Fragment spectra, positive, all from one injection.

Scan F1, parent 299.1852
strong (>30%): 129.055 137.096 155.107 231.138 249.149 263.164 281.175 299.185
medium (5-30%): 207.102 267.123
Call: Main product ions: 281.175 C16H25O4+, 249.149 C15H21O3+, 231.138 C15H19O2+, 155.107 C9H15O2+, 137.096 C9H13O+, 129.055 C6H9O3+. Tentative composition C16H27O5+. Eluted at 888 s.

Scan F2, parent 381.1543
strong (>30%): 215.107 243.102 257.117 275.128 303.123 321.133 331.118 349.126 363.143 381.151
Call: Unknown. Eluted at 877 s.

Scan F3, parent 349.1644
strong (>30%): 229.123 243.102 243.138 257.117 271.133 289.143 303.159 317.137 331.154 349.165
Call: Composition C19H25O6+; not identified further. Eluted at 893 s.

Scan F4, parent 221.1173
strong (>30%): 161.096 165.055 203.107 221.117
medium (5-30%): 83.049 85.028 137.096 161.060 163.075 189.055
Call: Fragment formulas: 203.107 C13H15O2+, 165.055 C9H9O3+, 161.096 C11H13O+, 85.028 C4H5O2+. Composition C13H17O3+; not identified further. Eluted at 888 s.

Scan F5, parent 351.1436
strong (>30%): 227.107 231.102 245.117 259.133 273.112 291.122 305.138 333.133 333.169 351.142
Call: Not annotated. Eluted at 881 s.

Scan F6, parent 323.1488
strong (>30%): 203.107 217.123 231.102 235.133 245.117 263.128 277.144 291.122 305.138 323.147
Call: Unknown. Eluted at 892 s.

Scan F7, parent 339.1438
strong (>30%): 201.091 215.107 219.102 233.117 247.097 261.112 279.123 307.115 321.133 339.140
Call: No annotation. Eluted at 889 s.

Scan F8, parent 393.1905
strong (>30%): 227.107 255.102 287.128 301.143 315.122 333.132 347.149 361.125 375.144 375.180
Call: Composition C21H29O7+; not identified further. Eluted at 871 s.

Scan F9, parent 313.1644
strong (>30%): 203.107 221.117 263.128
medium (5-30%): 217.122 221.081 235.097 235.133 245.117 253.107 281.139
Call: Fragment formulas: 263.128 C15H19O4+, 221.117 C13H17O3+, 203.107 C13H15O2+. Likely formula C16H24O6 ([M+H]+, ion C16H25O6+). Eluted at 878 s.

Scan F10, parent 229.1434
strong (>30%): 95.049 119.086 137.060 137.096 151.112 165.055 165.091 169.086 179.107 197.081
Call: Peaks explained: 179.107 C11H15O2+, 169.086 C9H13O3+, 165.091 C10H13O2+, 151.112 C10H15O+, 137.096 C9H13O+, 119.086 C9H11+. Likely formula C12H20O4 ([M+H]+, ion C12H21O4+). Eluted at 879 s.

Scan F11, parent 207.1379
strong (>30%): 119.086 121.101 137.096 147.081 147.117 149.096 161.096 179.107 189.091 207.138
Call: Fragments: 147.081 C10H11O+, 121.101 C9H13+, 119.086 C9H11+. Composition C13H19O2+; not identified further. Eluted at 868 s.

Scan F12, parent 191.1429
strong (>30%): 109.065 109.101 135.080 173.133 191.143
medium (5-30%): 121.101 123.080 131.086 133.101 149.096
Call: Composition C13H19O+; not identified further. Eluted at 874 s.

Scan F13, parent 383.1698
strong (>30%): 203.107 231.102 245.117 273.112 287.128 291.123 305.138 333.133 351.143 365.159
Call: Likely formula C19H26O8 ([M+H]+, ion C19H27O8+). Eluted at 877 s.

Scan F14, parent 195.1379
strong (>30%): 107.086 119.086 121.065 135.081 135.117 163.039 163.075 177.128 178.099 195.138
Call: Main product ions: 135.117 C10H15+, 135.081 C9H11O+. Composition C12H19O2+; not identified further. Eluted at 891 s.

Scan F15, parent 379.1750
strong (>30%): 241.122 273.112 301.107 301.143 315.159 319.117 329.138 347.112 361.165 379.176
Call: Likely formula C20H26O7 ([M+H]+, ion C20H27O7+). Eluted at 882 s.

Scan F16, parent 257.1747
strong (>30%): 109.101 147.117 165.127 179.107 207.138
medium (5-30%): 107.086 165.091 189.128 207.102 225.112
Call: Fragments: 207.138 C13H19O2+, 165.127 C11H17O+, 147.117 C11H15+, 109.101 C8H13+. Composition C14H25O4+; not identified further. Eluted at 893 s.

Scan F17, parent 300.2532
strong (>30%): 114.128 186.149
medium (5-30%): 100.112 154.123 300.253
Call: Tentative composition C17H34NO3+. Eluted at 870 s.

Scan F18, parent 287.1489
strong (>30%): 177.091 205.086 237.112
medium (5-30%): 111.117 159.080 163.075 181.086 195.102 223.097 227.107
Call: Peaks explained: 237.112 C13H17O4+, 223.097 C12H15O4+, 205.086 C12H13O3+, 195.102 C11H15O3+, 181.086 C10H13O3+, 177.091 C11H13O2+. Likely formula C14H22O6 ([M+H]+, ion C14H23O6+). Eluted at 887 s.

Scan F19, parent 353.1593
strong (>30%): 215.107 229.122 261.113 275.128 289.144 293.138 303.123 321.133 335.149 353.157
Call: No confident match or formula. Eluted at 888 s.

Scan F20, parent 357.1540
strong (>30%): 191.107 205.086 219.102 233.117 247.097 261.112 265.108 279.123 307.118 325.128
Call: Fragments: 307.118 C16H19O6+, 279.123 C15H19O5+, 247.097 C14H15O4+, 219.102 C13H15O3+. Likely formula C17H24O8 ([M+H]+, ion C17H25O8+). Eluted at 875 s.

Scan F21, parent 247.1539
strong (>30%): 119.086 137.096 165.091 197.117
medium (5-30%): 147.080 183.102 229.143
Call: Likely formula C12H22O5 ([M+H]+, ion C12H23O5+). Eluted at 874 s.

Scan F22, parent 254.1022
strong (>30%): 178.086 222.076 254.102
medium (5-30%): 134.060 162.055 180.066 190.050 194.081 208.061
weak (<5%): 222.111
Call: Composition C12H16NO5+; not identified further. Eluted at 876 s.

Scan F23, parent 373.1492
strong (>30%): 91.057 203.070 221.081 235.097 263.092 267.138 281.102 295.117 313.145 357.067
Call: Likely formula C17H24O9 ([M+H]+, ion C17H25O9+). Eluted at 872 s.

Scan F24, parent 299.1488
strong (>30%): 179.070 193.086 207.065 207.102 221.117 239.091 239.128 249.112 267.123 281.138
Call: Assigned ions: 221.117 C13H17O3+, 207.102 C12H15O3+. Likely formula C15H22O6 ([M+H]+, ion C15H23O6+). Eluted at 891 s.

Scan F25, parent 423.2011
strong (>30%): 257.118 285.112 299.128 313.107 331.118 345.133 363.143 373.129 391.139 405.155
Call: Likely formula C22H30O8 ([M+H]+, ion C22H31O8+). Eluted at 884 s.

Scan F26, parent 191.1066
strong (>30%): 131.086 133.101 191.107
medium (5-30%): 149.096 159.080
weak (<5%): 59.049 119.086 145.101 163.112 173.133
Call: Composition C12H15O2+; not identified further. Possibly an in-source product of F20. Eluted at 871 s.

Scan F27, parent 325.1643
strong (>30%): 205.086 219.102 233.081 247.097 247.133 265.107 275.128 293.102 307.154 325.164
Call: Likely formula C17H24O6 ([M+H]+, ion C17H25O6+). Eluted at 891 s.

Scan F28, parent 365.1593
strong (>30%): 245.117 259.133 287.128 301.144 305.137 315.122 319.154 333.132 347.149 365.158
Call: Assigned ions: 347.149 C19H23O6+, 287.128 C17H19O4+. Likely formula C19H24O7 ([M+H]+, ion C19H25O7+). Eluted at 878 s.

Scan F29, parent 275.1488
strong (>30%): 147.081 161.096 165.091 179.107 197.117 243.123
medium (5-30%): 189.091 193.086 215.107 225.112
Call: Likely formula C13H22O6 ([M+H]+, ion C13H23O6+). Eluted at 884 s.

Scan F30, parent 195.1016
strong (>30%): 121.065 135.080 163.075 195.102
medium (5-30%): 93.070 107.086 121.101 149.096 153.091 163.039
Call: Composition C11H15O3+; not identified further. Eluted at 884 s.

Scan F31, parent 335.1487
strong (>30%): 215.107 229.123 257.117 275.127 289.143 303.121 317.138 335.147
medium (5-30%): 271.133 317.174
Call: Composition C18H23O6+; not identified further. Eluted at 886 s.

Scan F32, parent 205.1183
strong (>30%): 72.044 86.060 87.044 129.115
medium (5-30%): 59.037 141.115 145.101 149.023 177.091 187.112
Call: Likely formula C8H16N2O4 ([M+H]+, ion C8H17N2O4+). Eluted at 886 s.
Possible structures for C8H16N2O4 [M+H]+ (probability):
(8-amino-8-oxooctyl) nitrate, NC(=O)CCCCCCCO[N+](=O)[O-], p=0.37
other, p=0.63

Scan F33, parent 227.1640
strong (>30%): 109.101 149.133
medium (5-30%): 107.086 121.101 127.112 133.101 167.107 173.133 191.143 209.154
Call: Peaks explained: 191.143 C13H19O+, 149.133 C11H17+, 127.112 C8H15O+, 109.101 C8H13+. Likely formula C13H22O3 ([M+H]+, ion C13H23O3+). Eluted at 875 s.

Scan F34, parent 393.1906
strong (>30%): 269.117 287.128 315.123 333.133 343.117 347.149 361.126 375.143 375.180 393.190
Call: Composition C21H29O7+; not identified further. Eluted at 893 s.

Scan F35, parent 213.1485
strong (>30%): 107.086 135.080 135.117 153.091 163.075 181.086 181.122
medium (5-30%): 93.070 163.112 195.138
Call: Likely formula C12H20O3 ([M+H]+, ion C12H21O3+). Eluted at 877 s.

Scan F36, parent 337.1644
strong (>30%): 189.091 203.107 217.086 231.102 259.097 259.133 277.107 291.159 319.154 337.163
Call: Not annotated. Eluted at 882 s.

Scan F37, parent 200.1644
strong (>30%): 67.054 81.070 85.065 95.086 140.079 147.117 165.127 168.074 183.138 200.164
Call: Main product ions: 183.138 C11H19O2+, 165.127 C11H17O+, 147.117 C11H15+, 95.086 C7H11+, 85.065 C5H9O+, 81.070 C6H9+. Composition C11H22NO2+; not identified further. Eluted at 873 s.

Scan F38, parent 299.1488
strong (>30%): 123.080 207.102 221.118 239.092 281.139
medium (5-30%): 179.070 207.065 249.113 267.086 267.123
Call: Likely formula C15H22O6 ([M+H]+, ion C15H23O6+). Eluted at 869 s.

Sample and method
Listed for the study as a whole: Synechococcus, environmental samples
Instrument: Q Exactive HF
Preparation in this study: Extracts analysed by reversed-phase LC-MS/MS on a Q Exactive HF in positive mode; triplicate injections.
Method: positive mode LC-MS/MS, Q Exactive HF
Study: DOM Interlab-LCMS 2021 - Lab24
